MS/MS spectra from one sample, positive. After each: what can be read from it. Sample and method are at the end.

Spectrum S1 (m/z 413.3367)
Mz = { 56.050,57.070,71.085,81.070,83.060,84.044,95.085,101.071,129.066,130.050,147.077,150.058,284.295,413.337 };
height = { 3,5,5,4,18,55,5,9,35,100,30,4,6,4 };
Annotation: [M+H]+ of C23H44N2O4; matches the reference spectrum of C(CCC(N)=O)(NC(=O)CCCCCCCCCCCCCCCCC)C(=O)O. Chain isomers are possible. tR 8.5 min.
Peaks:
- 56.050 C3H6N+
- 57.070 C4H9+
- 71.085 C5H11+
- 81.070 C6H9+
- 83.060 C4H7N2+
- 84.044 C4H6NO+
- 95.085 C7H11+
- 101.071 C4H9N2O+
- 129.066 C5H9N2O2+
- 130.050 C5H8NO3+
- 147.077 C5H11N2O3+
- 284.295 C18H38NO+
- 413.337 C23H45N2O4+ (precursor)

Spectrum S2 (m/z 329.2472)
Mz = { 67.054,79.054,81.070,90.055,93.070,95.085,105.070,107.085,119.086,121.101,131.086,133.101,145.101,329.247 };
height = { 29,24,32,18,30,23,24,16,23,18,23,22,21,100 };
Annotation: Composition C22H33O2+; not identified further. Class: Fatty Acyls. tR 8.5 min.
Peaks:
- 67.054 C5H7+
- 79.054 C6H7+
- 81.070 C6H9+
- 93.070 C7H9+
- 95.085 C7H11+
- 105.070 C8H9+
- 107.085 C8H11+
- 119.086 C9H11+
- 121.101 C9H13+
- 131.086 C10H11+
- 133.101 C10H13+
- 145.101 C11H13+
- 329.247 C22H33O2+ (precursor)

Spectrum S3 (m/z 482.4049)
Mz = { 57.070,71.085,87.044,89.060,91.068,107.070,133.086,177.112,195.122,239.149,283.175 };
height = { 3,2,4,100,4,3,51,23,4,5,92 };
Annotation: C25H56NO7+; most likely C25H52O7 as [M+NH4]+. No structure assigned. Class: Organooxygen compounds. tR 8.5 min.
Peaks:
- 195.122 C8H19O5+
- 239.149 C10H23O6+
- 283.175 C12H27O7+
Possible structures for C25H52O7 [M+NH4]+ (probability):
- CCCCCCCCCCCCCOCCOCCOCCOCCOCCOCCO: 28%
- CCCCCCCCCCCC(C)OCCOCCOCCOCCOCCOCCO (in silico): 6%
- not listed: 66%

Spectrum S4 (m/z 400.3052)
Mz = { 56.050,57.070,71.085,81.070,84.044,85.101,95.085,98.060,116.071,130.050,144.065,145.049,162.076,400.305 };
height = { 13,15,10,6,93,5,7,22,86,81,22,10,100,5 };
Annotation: C22H42NO5+; most likely C22H41NO5 as [M+H]+. No structure assigned. Class: Carboxylic acids and derivatives. tR 8.5 min.
Peaks:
- 56.050 C3H6N+
- 57.070 C4H9+
- 71.085 C5H11+
- 81.070 C6H9+
- 84.044 C4H6NO+
- 85.101 C6H13+
- 95.085 C7H11+
- 98.060 C5H8NO+
- 116.071 C5H10NO2+
- 130.050 C5H8NO3+
- 144.065 C6H10NO3+
- 145.049 C6H9O4+
- 162.076 C6H12NO4+
- 400.305 C22H42NO5+ (precursor)
Possible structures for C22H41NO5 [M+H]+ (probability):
- 2-(hexadecanoylamino)-5-methoxy-5-oxopentanoic acid, CCCCCCCCCCCCCCCC(=O)NC(CCC(=O)OC)C(=O)O: 13%
- aminoadipic acid-C16:0, CCCCCCCCCCCCCCCC(=O)NC(CCCC(=O)O)C(=O)O (in silico): 3%
- not listed: 84%

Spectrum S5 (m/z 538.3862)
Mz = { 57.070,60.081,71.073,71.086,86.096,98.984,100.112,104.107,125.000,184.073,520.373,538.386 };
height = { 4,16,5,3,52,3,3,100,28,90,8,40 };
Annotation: [M+H]+ of LPC 19:0, C27H56NO7P (rule-based lipid annotation). Branching and the place of the chain on the backbone are not determined. tR 8.5 min.
Peaks:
- 57.070 C4H9+
- 60.081 C3H10N+
- 86.096 C5H12N+
- 104.107 C5H14NO+
- 125.000 C2H6O4P+
- 184.073 C5H15NO4P+
- 538.386 C27H57NO7P+ (precursor)

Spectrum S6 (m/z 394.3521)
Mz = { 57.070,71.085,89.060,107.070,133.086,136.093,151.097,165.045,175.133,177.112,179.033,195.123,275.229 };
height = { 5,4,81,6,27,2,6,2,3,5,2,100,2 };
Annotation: C21H48NO5+; most likely C21H44O5 as [M+NH4]+. No structure assigned. Class: Organooxygen compounds. tR 8.5 min.
Peaks:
- 57.070 C4H9+
- 71.085 C5H11+
- 107.070 C4H11O3+
- 151.097 C6H15O4+
- 195.123 C8H19O5+
Possible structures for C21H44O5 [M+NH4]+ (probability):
- 2-[2-[2-(2-tridecoxyethoxy)ethoxy]ethoxy]ethanol, CCCCCCCCCCCCCOCCOCCOCCOCCO: 13%
- 2-[2-[2-(2-tridecan-7-yloxyethoxy)ethoxy]ethoxy]ethanol, CCCCCCC(CCCCCC)OCCOCCOCCOCCO: 6%
- CCCCCCCCCCCC(C)OCCOCCOCCOCCO (in silico): 4%
- not listed: 77%

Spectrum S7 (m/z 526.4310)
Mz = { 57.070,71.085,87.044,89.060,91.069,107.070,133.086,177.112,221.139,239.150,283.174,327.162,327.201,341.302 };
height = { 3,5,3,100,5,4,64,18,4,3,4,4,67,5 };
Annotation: C27H60NO8+; most likely C27H56O8 as [M+NH4]+. No structure assigned. Class: Organooxygen compounds. tR 8.5 min.
Peaks:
- 71.085 C5H11+
- 327.201 C14H31O8+
Possible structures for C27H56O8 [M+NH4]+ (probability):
- CCCCCCCCCCCCCOCCOCCOCCOCCOCCOCCOCCO: 19%
- CCCCCCCCCCCC(C)OCCOCCOCCOCCOCCOCCOCCO (in silico): 10%
- not listed: 71%

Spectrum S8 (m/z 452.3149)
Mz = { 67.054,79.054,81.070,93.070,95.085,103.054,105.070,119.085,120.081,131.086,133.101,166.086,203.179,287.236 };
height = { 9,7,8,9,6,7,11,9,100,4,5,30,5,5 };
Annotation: C29H42NO3+; most likely C29H41NO3 as [M+H]+. No structure assigned. Class: Carboxylic acids and derivatives. tR 8.6 min.
Peaks:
- 67.054 C5H7+
- 79.054 C6H7+
- 81.070 C6H9+
- 93.070 C7H9+
- 95.085 C7H11+
- 103.054 C8H7+
- 105.070 C8H9+
- 119.085 C9H11+
- 120.081 C8H10N+
- 131.086 C10H11+
- 133.101 C10H13+
- 166.086 C9H12NO2+
- 203.179 C15H23+
- 287.236 C20H31O+

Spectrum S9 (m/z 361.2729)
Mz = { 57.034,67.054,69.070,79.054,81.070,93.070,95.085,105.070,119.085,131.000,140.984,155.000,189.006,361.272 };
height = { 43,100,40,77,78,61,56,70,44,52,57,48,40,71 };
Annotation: Composition C23H37O3+; not identified further. tR 8.6 min.
Peaks:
- 57.034 C3H5O+
- 67.054 C5H7+
- 69.070 C5H9+
- 79.054 C6H7+
- 81.070 C6H9+
- 93.070 C7H9+
- 95.085 C7H11+
- 105.070 C8H9+
- 119.085 C9H11+
- 361.272 C23H37O3+ (precursor)

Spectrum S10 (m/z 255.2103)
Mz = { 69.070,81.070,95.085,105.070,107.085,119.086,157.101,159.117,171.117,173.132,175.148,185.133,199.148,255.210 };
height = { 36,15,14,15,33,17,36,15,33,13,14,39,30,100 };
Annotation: Composition C19H27+; not identified further. Possibly formed in the source. tR 8.6 min.
Peaks:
- 69.070 C5H9+
- 81.070 C6H9+
- 95.085 C7H11+
- 105.070 C8H9+
- 107.085 C8H11+
- 119.086 C9H11+
- 157.101 C12H13+
- 159.117 C12H15+
- 171.117 C13H15+
- 173.132 C13H17+
- 175.148 C13H19+
- 185.133 C14H17+
- 199.148 C15H19+
- 255.210 C19H27+ (precursor)

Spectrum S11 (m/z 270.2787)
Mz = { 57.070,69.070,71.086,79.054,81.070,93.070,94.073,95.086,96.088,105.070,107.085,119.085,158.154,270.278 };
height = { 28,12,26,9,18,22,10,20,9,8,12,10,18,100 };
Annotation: Composition C17H36NO+; not identified further. tR 8.7 min.
Peaks:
- 57.070 C4H9+
- 69.070 C5H9+
- 71.086 C5H11+
- 79.054 C6H7+
- 81.070 C6H9+
- 93.070 C7H9+
- 95.086 C7H11+
- 107.085 C8H11+
- 158.154 C9H20NO+
- 270.278 C17H36NO+ (precursor)

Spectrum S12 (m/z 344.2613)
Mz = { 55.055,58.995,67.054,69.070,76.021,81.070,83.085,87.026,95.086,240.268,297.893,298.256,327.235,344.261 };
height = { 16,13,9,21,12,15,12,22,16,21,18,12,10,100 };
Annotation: C19H38NO2S+; most likely C19H37NO2S as [M+H]+. No structure assigned. Class: Carboxylic acids and derivatives. tR 8.7 min.
Peaks:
- 55.055 C4H7+
- 58.995 C2H3S+
- 67.054 C5H7+
- 69.070 C5H9+
- 76.021 C2H6NS+
- 81.070 C6H9+
- 83.085 C6H11+
- 87.026 C4H7S+
- 95.086 C7H11+
- 240.268 C16H34N+
- 298.256 C18H36NS+
- 327.235 C19H35O2S+
- 344.261 C19H38NO2S+ (precursor)
Possible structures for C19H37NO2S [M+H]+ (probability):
- CCCCCCCCCCCCCCCC1NC(C(=O)O)CS1 (in silico): 21%
- not listed: 79%

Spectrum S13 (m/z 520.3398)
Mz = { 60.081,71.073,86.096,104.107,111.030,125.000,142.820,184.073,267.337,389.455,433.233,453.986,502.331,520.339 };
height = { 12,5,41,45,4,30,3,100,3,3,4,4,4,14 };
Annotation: Level 3: LPC 18:2 | C26H50NO7P | [M+H]+. tR 8.7 min.
Peaks:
- 60.081 C3H10N+
- 86.096 C5H12N+
- 104.107 C5H14NO+
- 125.000 C2H6O4P+
- 184.073 C5H15NO4P+
- 520.339 C26H51NO7P+ (precursor)

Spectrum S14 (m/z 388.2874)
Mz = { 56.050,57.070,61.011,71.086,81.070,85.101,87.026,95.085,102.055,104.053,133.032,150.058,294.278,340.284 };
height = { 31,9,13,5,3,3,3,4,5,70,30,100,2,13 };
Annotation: [M+H]+ of Met-C16:0 (C21H41NO3S); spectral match. CCCCCCCCCCCCCCCC(=O)NC(CCSC)C(=O)O Branching and double-bond position are not determined by this spectrum. tR 8.7 min.
Peaks:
- 56.050 C3H6N+
- 57.070 C4H9+
- 61.011 C2H5S+
- 71.086 C5H11+
- 81.070 C6H9+
- 85.101 C6H13+
- 87.026 C4H7S+
- 95.085 C7H11+
- 102.055 C4H8NO2+
- 104.053 C4H10NS+
- 133.032 C5H9O2S+
- 150.058 C5H12NO2S+
- 294.278 C19H36NO+
- 340.284 C20H38NO3+

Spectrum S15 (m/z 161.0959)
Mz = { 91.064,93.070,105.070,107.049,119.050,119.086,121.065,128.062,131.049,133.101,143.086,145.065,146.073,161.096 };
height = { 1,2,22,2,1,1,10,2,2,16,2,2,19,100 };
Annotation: Composition C11H13O+; not identified further. tR 8.8 min.
Peaks:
- 93.070 C7H9+
- 105.070 C8H9+
- 107.049 C7H7O+
- 119.086 C9H11+
- 121.065 C8H9O+
- 128.062 C10H8+•
- 131.049 C9H7O+
- 133.101 C10H13+
- 143.086 C11H11+
- 145.065 C10H9O+
- 146.073 C10H10O+•
- 161.096 C11H13O+ (precursor)

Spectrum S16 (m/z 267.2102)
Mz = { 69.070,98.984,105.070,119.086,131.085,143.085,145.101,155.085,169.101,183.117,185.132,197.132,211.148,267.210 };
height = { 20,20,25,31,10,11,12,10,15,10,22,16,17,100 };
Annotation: Composition C20H27+; not identified further. tR 8.8 min.
Peaks:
- 69.070 C5H9+
- 105.070 C8H9+
- 119.086 C9H11+
- 131.085 C10H11+
- 143.085 C11H11+
- 145.101 C11H13+
- 155.085 C12H11+
- 169.101 C13H13+
- 183.117 C14H15+
- 185.132 C14H17+
- 197.132 C15H17+
- 211.148 C16H19+
- 267.210 C20H27+ (precursor)

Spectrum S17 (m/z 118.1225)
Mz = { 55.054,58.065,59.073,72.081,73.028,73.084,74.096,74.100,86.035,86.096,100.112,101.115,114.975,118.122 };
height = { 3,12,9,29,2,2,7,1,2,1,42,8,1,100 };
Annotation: C6H16NO+; most likely C6H15NO as [M+H]+. No structure assigned. tR 8.8 min.
Peaks:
- 55.054 C4H7+
- 58.065 C3H8N+
- 72.081 C4H10N+
- 74.096 C4H12N+
- 100.112 C6H14N+
- 118.122 C6H16NO+ (precursor)
Possible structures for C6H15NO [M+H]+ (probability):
- N,N-Diethylethanolamine, CCN(CC)CCO: 38%
- 3-(ethylamino)butan-2-ol, CCNC(C)C(C)O: 7%
- not listed: 55%

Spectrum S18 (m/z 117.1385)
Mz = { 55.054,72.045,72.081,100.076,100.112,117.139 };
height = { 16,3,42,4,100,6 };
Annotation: C6H17N2+; most likely C6H16N2 as [M+H]+. No structure assigned. Class: Organonitrogen compounds. tR 9.1 min.
Peaks:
- 55.054 C4H7+
- 72.081 C4H10N+
- 100.112 C6H14N+
- 117.139 C6H17N2+ (precursor)

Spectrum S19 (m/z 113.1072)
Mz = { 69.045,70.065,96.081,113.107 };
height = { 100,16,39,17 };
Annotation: C6H13N2+; most likely C6H12N2 as [M+H]+. No structure assigned. tR 9.1 min.
Peaks:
- 69.045 C3H5N2+
- 70.065 C4H8N+
- 96.081 C6H10N+
- 113.107 C6H13N2+ (precursor)

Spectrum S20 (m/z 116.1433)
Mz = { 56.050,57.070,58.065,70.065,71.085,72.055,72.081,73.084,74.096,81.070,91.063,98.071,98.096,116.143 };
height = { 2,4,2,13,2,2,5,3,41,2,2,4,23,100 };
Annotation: C7H18N+; most likely C7H17N as [M+H]+. No structure assigned. Class: Organonitrogen compounds. tR 9.2 min.
Peaks:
- 57.070 C4H9+
- 58.065 C3H8N+
- 72.081 C4H10N+
- 74.096 C4H12N+
- 116.143 C7H18N+ (precursor)
Possible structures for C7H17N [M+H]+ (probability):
- N,N-diethylpropan-2-amine, CCN(CC)C(C)C: 10%
- CCCN(CC)CC: 6%
- not listed: 84%

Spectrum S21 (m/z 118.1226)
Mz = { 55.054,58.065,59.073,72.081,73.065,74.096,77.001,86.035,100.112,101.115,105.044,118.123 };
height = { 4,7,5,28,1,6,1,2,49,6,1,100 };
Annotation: C6H16NO+; most likely C6H15NO as [M+H]+. No structure assigned. tR 9.2 min.
Peaks:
- 55.054 C4H7+
- 58.065 C3H8N+
- 72.081 C4H10N+
- 74.096 C4H12N+
- 100.112 C6H14N+
- 118.123 C6H16NO+ (precursor)
Possible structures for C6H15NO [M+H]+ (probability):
- N,N-Diethylethanolamine, CCN(CC)CCO: 38%
- 3-(ethylamino)butan-2-ol, CCNC(C)C(C)O: 7%
- not listed: 55%

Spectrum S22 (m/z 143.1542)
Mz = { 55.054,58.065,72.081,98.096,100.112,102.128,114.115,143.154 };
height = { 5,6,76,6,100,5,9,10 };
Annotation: Composition C8H19N2+; not identified further. tR 9.3 min.
Peaks:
- 55.054 C4H7+
- 58.065 C3H8N+
- 72.081 C4H10N+
- 98.096 C6H12N+
- 100.112 C6H14N+
- 102.128 C6H16N+
- 143.154 C8H19N2+ (precursor)

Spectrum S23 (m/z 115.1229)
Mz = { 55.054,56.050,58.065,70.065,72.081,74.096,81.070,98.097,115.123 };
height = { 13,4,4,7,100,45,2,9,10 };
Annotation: Composition C6H15N2+; not identified further. tR 9.3 min.
Peaks:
- 55.054 C4H7+
- 70.065 C4H8N+
- 72.081 C4H10N+
- 74.096 C4H12N+
- 98.097 C6H12N+
- 115.123 C6H15N2+ (precursor)

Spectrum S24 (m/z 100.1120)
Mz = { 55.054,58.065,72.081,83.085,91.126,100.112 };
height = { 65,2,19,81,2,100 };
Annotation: Composition C6H14N+; not identified further. Class: Organonitrogen compounds. Possibly formed in the source. tR 9.4 min.
Peaks:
- 55.054 C4H7+
- 72.081 C4H10N+
- 83.085 C6H11+
- 100.112 C6H14N+ (precursor)

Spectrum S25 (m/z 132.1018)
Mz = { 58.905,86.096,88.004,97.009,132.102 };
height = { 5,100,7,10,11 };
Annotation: C6H14NO2+; most likely C6H13NO2 as [M+H]+. No structure assigned. Class: Carboxylic acids and derivatives. tR 9.5 min.
Peaks:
- 86.096 C5H12N+
- 132.102 C6H14NO2+ (precursor)
Possible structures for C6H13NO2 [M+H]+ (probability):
- Leucine, CC(C)CC(N)C(=O)O: 32%
- not listed: 68%

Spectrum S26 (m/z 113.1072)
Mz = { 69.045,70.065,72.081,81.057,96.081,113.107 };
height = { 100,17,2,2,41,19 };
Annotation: C6H13N2+; most likely C6H12N2 as [M+H]+. No structure assigned. tR 9.5 min.
Peaks:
- 69.045 C3H5N2+
- 70.065 C4H8N+
- 96.081 C6H10N+
- 113.107 C6H13N2+ (precursor)

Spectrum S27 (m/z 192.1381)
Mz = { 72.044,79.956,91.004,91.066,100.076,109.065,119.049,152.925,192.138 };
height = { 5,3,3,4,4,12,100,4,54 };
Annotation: Composition C12H18NO+; not identified further. Class: Benzene and substituted derivatives. tR 9.6 min.
Peaks:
- 72.044 C3H6NO+
- 109.065 C7H9O+
- 119.049 C8H7O+
- 192.138 C12H18NO+ (precursor)

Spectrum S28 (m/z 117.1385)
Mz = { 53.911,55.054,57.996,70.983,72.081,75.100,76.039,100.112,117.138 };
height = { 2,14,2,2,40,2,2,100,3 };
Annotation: C6H17N2+; most likely C6H16N2 as [M+H]+. No structure assigned. Class: Organonitrogen compounds. tR 9.8 min.
Peaks:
- 55.054 C4H7+
- 72.081 C4H10N+
- 100.112 C6H14N+
- 117.138 C6H17N2+ (precursor)

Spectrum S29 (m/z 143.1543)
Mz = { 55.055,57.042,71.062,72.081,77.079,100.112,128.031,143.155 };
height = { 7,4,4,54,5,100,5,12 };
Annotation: Composition C8H19N2+; not identified further. tR 10.0 min.
Peaks:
- 55.055 C4H7+
- 72.081 C4H10N+
- 100.112 C6H14N+
- 143.155 C8H19N2+ (precursor)

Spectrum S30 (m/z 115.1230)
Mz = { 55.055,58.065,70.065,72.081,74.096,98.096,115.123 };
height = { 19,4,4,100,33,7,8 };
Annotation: Composition C6H15N2+; not identified further. tR 10.0 min.
Peaks:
- 55.055 C4H7+
- 58.065 C3H8N+
- 72.081 C4H10N+
- 74.096 C4H12N+
- 98.096 C6H12N+
- 115.123 C6H15N2+ (precursor)

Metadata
Organism: Mus musculus
Acquired on: Q Exactive
Preparation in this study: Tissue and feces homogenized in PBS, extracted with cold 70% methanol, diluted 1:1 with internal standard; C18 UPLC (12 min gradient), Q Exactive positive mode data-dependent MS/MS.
Extract: 70% methanol
Material: liver
Genotype: wild type
Study: BAAT knockout mouse metabolome
